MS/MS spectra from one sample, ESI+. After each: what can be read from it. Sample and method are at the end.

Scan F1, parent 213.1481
69.071	33	C5H9+
88.077	44
95.086	49	C7H11+
107.087	27	C8H11+
111.118	29	C8H15+
121.103	73
123.118	27
127.077	27
135.117	44	C10H15+ (loss of C2H6O3)
139.112	100	C9H15O+ (loss of C3H6O2)
-> The ion is C12H21O3+. Estimated probability 1.00. Observed at 197 s.

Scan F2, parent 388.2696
83.050	27	C5H7O+
101.060	80	C5H9O2+
111.044	100	C6H7O2+
129.055	62	C6H9O3+
147.067	31
181.089	38	C13H11N+•
189.167	34
317.216	56
335.227	33
353.237	29
-> The ion is C20H38NO6+. Likely class: Fatty Acyls. Estimated probability 1.00. Observed at 200 s.

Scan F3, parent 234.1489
101.060	40	C5H9O2+
173.083	4
188.107	8	C12H14NO+ (loss of C2H6O)
201.115	78	C13H15NO+•
202.118	13
216.138	100	C14H18NO+ (loss of H2O)
217.142	21
234.149	4	C14H20NO2+ (precursor)
-> The ion is C14H20NO2+. Likely class: Indoles and derivatives. Estimated probability 1.00. Observed at 158 s.

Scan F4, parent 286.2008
60.081	11	C3H10N+
72.082	3
85.029	100	C4H5O2+
86.032	4
125.098	7
137.048	4
227.132	9
286.201	37	C15H28NO4+ (precursor)
-> The ion is C15H28NO4+. Estimated probability 1.00. Observed at 181 s.

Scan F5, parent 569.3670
70.065	48	C4H8N+
86.096	41	C5H12N+
155.082	27	C7H11N2O2+
212.103	100	C9H14N3O3+
213.110	11
297.191	50
325.186	38	C15H25N4O4+
410.278	10
438.280	14
569.365	19	C27H49N6O7+ (precursor)
-> C27H49N6O7+; most likely C27H48N6O7 as [M+H]+. No structure assigned. Estimated probability 0.95. Observed at 178 s.

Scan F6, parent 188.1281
55.055	9	C4H7+
69.071	8	C5H9+
76.040	66	C2H6NO2+
83.087	10	C6H11+
88.022	14
95.086	100	C7H11+ (loss of C2H7NO3)
97.101	30	C7H13+ (loss of C2H5NO3)
107.086	9	C8H11+ (loss of CH7NO3)
109.102	9	C8H13+ (loss of CH5NO3)
125.096	27	C8H13O+ (loss of CH5NO2)
-> C9H18NO3+; most likely C9H17NO3 as [M+H]+. No structure assigned. Estimated probability 0.95. Observed at 169 s.
Possible structures for C9H17NO3 [M+H]+ (probability): N-Heptanoylglycine, CCCCCCC(=O)NCC(=O)O (0.45) | 4-methylhexanoylglycine, CCC(C)CCC(=O)NCC(=O)O (0.14) | CC(C)CCCC(=O)NCC(=O)O (in silico) (0.04) | something else (0.37)

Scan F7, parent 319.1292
213.105	7
226.077	23
229.100	21
241.097	100	C14H13N2O2+ (loss of C2H6O3)
242.100	23
255.116	16
256.096	47	C15H14NO3+ (loss of CH5NO2)
283.107	88	C16H15N2O3+ (loss of 2 H2O)
284.115	20	C16H16N2O3+•
301.117	23	C16H17N2O4+ (loss of H2O)
-> C16H19N2O5+; most likely C16H18N2O5 as [M+H]+. No structure assigned. Estimated probability 0.98. Observed at 160 s.
Possible structures for C16H18N2O5 [M+H]+ (probability): C=CC1=C(C)C(=O)NC1(O)C=C1NC(=O)C(CCC(=O)O)=C1C (0.19) | C=CC1=C(C)C(=O)NC1=CC1(O)NC(=O)C(CCC(=O)O)=C1C (0.08) | C=CC1=C(C)C(O)(C=C2NC(=O)C(CCC(=O)O)=C2C)NC1=O (0.06) | something else (0.67)

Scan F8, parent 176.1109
57.070	100	C4H9+
61.011	12	C2H5S+
85.065	15	C5H9O+ (loss of C3H9NS)
92.053	78	C3H10NS+ (loss of C5H8O)
116.107	15	C6H14NO+ (loss of C2H4S)
119.049	27
142.123	12	C8H16NO+ (loss of H2S)
145.069	17	C7H13OS+ (loss of CH5N)
172.952	16
176.110	11	C8H18NOS+ (precursor)
-> C8H18NOS+; most likely C8H17NOS as [M+H]+. No structure assigned. Estimated probability 0.96. Observed at 187 s.
Possible structures for C8H17NOS [M+H]+ (probability): N-methyl-N-(2-sulfanylethyl)pentanamide, CCCCC(=O)N(C)CCS (0.09) | CCC(C)C(=O)N(C)CCS (in silico) (0.05) | something else (0.86)

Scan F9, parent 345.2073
81.071	5	C6H9+
85.029	21	C4H5O2+
119.087	4
121.065	28	C8H9O+
147.082	10
164.073	12
283.112	5
301.184	14
327.202	5
345.206	100	C21H29O4+ (precursor)
-> C21H29O4+; most likely C21H28O4 as [M+H]+. No structure assigned. Likely class: Steroids and steroid derivatives. Estimated probability 0.95. Observed at 222 s.
Possible structures for C21H28O4 [M+H]+ (probability): 21-Deoxycortisone, CC(=O)C1(O)CCC2C3CCC4=CC(=O)CCC4(C)C3C(=O)CC21C (0.21) | 21-hydroxypregn-4-ene-3,11,20-trione, CC12CCC(=O)C=C1CCC1C2C(=O)CC2(C)C(C(=O)CO)CCC12 (0.21) | CC(=O)C12OC1CC1C3CCC4=CC(=O)CCC4(C)C3C(O)CC12C (0.08) | CC(O)C1(O)C(=O)CC2C3CCC4=CC(=O)C=CC4(C)C3CCC21C (0.07) | CC1CC2C3CCC4=CC(=O)C=CC4(C)C3CCC2(C)C1C(=O)OO (0.07) | something else (0.36)

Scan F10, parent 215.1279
109.101	100	C8H13+
110.106	11
127.112	45	C8H15O+ (loss of C3H4O3)
128.117	5
155.072	6
157.028	5
161.098	7
173.083	6
173.117	9	C9H17O3+ (loss of C2H2O)
197.121	5
-> The ion is C11H19O4+. This ion alone may not settle the call. Estimated probability 0.92. Observed at 164 s.

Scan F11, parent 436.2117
69.070	29	C5H9+
84.045	10	C4H6NO+
86.097	12	C5H12N+
116.017	17	C4H6NOS+
144.011	20	C5H6NO2S+
162.022	100	C5H8NO3S+
187.116	25	C10H19OS+
290.141	26	C13H24NO4S+
307.173	9
361.187	10
-> C18H34N3O7S+; most likely C18H33N3O7S as [M+H]+. No structure assigned. Likely class: Carboxylic acids and derivatives. Estimated probability 0.98. Observed at 162 s.
Possible structures for C18H33N3O7S [M+H]+ (probability): NC(CCC(=O)NC(CSCCCCCCCCO)C(=O)NCC(=O)O)C(=O)O (in silico) (0.09) | CCCCCC(CCO)SCC(NC(=O)CCC(N)C(=O)O)C(=O)NCC(=O)O (in silico) (0.06) | something else (0.85)

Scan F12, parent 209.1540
95.049	16	C6H7O+
107.087	6	C8H11+
109.065	8	C7H9O+
121.103	5
135.081	12	C9H11O+ (loss of C4H10O)
139.077	5
147.119	7
165.127	100	C11H17O+ (loss of C2H4O)
166.131	16
209.154	20	C13H21O2+ (precursor)
-> The ion is C13H21O2+. Estimated probability 0.99. Observed at 196 s.

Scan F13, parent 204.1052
81.070	53	C6H9+
100.112	100	C6H14N+
112.112	39	C7H14N+ (loss of C2H4O2S)
129.139	46
146.060	37
158.100	37	C8H16NS+ (loss of CH2O2)
160.076	43
187.079	99	C9H15O2S+ (loss of NH3)
188.073	48	C8H14NO2S+ (loss of CH4)
204.106	58	C9H18NO2S+ (precursor)
-> C9H18NO2S+; most likely C9H17NO2S as [M+H]+. No structure assigned. Likely class: Carboxylic acids and derivatives. Estimated probability 0.98. Observed at 147 s.
Possible structures for C9H17NO2S [M+H]+ (probability): 2-pentyl-1,3-thiazolidine-4-carboxylic acid, CCCCCC1NC(C(=O)O)CS1 (0.47) | 2-pentan-2-yl-1,3-thiazolidine-4-carboxylic acid, CCCC(C)C1NC(C(=O)O)CS1 (0.09) | something else (0.44)

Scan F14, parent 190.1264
57.070	28	C4H9+
75.027	100	C3H7S+
76.031	5
105.963	8
106.069	30	C4H12NS+ (loss of C5H8O)
116.966	6
139.982	7
142.123	71	C8H16NO+ (loss of CH4S)
143.126	7
167.977	11
-> C9H20NOS+; most likely C9H19NOS as [M+H]+. No structure assigned. Estimated probability 0.99. Observed at 205 s.

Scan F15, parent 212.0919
88.076	9	C4H10NO+
124.076	61	C7H10NO+ (loss of C3H4O3)
138.092	14	C8H12NO+ (loss of C2H2O3)
150.091	18	C9H12NO+ (loss of CH2O3)
152.071	33	C8H10NO2+ (loss of C2H4O2)
166.086	100	C9H12NO2+ (loss of CH2O2)
167.090	14
184.097	39	C9H14NO3+ (loss of CO)
194.081	24	C10H12NO3+ (loss of H2O)
212.092	50	C10H14NO4+ (precursor)
-> C10H14NO4+; most likely C10H13NO4 as [M+H]+. No structure assigned. Estimated probability 0.86. Observed at 155 s.

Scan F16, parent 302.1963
60.081	13	C3H10N+
81.070	48	C6H9+
85.029	23	C4H5O2+
99.080	100	C6H11O+
100.085	6
130.052	6
136.064	7
159.104	6
243.122	11	C12H19O5+ (loss of C3H9N)
302.196	87	C15H28NO5+ (precursor)
-> C15H28NO5+; most likely C15H27NO5 as [M+H]+. No structure assigned. Estimated probability 0.93. Observed at 123 s.
Possible structures for C15H27NO5 [M+H]+ (probability): CC1CCCC(CC(=O)OC(CC(=O)[O-])C[N+](C)(C)C)O1 (in silico) (0.12) | CCC1CCC(CC(=O)OC(CC(=O)[O-])C[N+](C)(C)C)O1 (in silico) (0.03) | something else (0.85)

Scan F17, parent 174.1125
86.097	100	C5H12N+ (loss of C3H4O3)
87.101	7
98.985	7
106.993	6
122.020	12
125.003	20
128.107	25	C7H14NO+ (loss of CH2O2)
132.102	23	C6H14NO2+ (loss of C2H2O)
150.015	14
151.940	11
-> C8H16NO3+; most likely C8H15NO3 as [M+H]+. No structure assigned. Estimated probability 0.96. Observed at 123 s.
Possible structures for C8H15NO3 [M+H]+ (probability): N-acetyl-l-leucine, CC(=O)NC(CC(C)C)C(=O)O (0.18) | N-Acetyl-allo-isoleucine, CCC(C)C(NC(C)=O)C(=O)O (0.12) | N-acetyl-d-norleucine, CCCCC(NC(C)=O)C(=O)O (0.10) | something else (0.60)

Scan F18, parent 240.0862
148.041	3
162.057	11
166.050	22	C8H8NO3+ (loss of C3H6O2)
180.066	100	C9H10NO3+ (loss of C2H4O2)
181.070	12
194.082	13	C10H12NO3+ (loss of CH2O2)
194.945	11
-> The ion is C11H14NO5+. Estimated probability 1.00. Observed at 163 s.

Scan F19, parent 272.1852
60.081	10	C3H10N+
83.086	9	C6H11+
85.029	100	C4H5O2+
86.033	5
111.081	6	C7H11O+
213.112	26	C11H17O4+ (loss of C3H9N)
272.185	64	C14H26NO4+ (precursor)
-> [M+H]+ of CAR 7:1, C14H25NO4 (rule-based lipid annotation). Observed at 141 s.

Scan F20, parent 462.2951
70.065	32
84.082	11
86.096	22
87.045	13	C4H7O2+
89.060	100	C4H9O2+
101.060	22	C5H9O2+
133.086	73	C6H13O3+
145.088	15
177.115	15	C11H15NO+•
445.265	19	C19H41O11+ (loss of NH3)
-> The ion is C19H44NO11+. Likely class: Glycerolipids. Estimated probability 0.99. Observed at 125 s.

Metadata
Sample origin: Mus musculus
Mass spectrometer: Q-Exactive
Preparation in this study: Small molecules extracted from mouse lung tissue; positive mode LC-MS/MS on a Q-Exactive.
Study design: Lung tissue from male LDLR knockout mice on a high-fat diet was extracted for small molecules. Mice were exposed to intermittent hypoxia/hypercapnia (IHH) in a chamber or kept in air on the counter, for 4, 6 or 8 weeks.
This injection: genotype: LDLR knockout; material: lung tissue; treatment: intermittent hypoxia/hypercapnia (IHH); method: positive mode LC-MS/MS, Q-Exactive; medium: high-fat diet; time: 6 weeks; setting: In chamber; latitude and longitude as deposited: 32.84 N, 117.26 W
Title: Mouse Lung Tissue Extract
